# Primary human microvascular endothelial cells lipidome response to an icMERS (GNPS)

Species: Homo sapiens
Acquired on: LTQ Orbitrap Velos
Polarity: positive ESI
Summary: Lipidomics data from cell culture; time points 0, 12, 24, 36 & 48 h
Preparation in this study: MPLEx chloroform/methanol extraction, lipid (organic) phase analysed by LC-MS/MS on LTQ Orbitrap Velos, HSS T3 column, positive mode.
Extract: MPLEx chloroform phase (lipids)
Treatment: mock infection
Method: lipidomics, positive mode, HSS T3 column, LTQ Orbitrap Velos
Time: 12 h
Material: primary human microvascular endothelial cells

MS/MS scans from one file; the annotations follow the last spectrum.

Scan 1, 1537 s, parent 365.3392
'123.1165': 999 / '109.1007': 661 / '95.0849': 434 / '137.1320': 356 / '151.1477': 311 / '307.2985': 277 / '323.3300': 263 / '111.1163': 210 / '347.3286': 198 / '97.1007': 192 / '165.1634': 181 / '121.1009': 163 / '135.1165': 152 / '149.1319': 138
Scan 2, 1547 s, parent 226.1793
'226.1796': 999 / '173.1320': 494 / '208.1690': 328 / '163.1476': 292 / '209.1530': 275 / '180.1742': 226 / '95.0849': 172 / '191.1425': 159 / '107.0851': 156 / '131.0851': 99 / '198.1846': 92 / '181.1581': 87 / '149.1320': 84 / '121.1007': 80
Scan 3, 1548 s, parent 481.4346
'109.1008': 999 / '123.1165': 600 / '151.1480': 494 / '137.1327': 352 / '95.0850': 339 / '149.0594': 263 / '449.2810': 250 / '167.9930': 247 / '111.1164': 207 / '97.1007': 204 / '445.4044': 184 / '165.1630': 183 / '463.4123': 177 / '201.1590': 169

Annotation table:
1 (365.3392): Ion C24H45O2+, likely [M+H]+ of C24H44O2; structure open.
Peak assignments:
95.0849 = C7H11+
97.1007 = C7H13+
109.1007 = C8H13+
111.1163 = C8H15+
121.1009 = C9H13+
123.1165 = C9H15+
135.1165 = C10H15+
137.1320 = C10H17+
149.1319 = C11H17+
151.1477 = C11H19+
165.1634 = C12H21+
307.2985 = C21H39O+ (C3H6O lost)
323.3300 = C22H43O+ (C2H2O lost)
347.3286 = C24H43O+ (H2O lost)
2 (226.1793): The ion is C13H24NO2+.
Peak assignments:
95.0849 = C7H11+ (C6H13NO2 lost)
107.0851 = C8H11+ (C5H13NO2 lost)
121.1007 = C9H13+ (C4H11NO2 lost)
131.0851 = C10H11+ (C3H13NO2 lost)
149.1320 = C11H17+ (C2H7NO2 lost)
163.1476 = C12H19+ (CH5NO2 lost)
173.1320 = C13H17+ (2 H2O + NH3 lost)
180.1742 = C12H22N+ (CH2O2 lost)
181.1581 = C12H21O+ (CH3NO lost)
191.1425 = C13H19O+ (H2O + NH3 lost)
198.1846 = C12H24NO+ (CO lost)
208.1690 = C13H22NO+ (H2O lost)
209.1530 = C13H21O2+ (NH3 lost)
226.1796 = precursor
3 (481.4346): Level 4: C29H56N2O3 | [M+H]+.
Peak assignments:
95.0850 = C7H11+
97.1007 = C7H13+
109.1008 = C8H13+
111.1164 = C8H15+
123.1165 = C9H15+
137.1327 = C10H17+
149.0594 = C9H9O2+
151.1480 = C11H19+
165.1630 = C12H21+
201.1590 = C10H21N2O2+
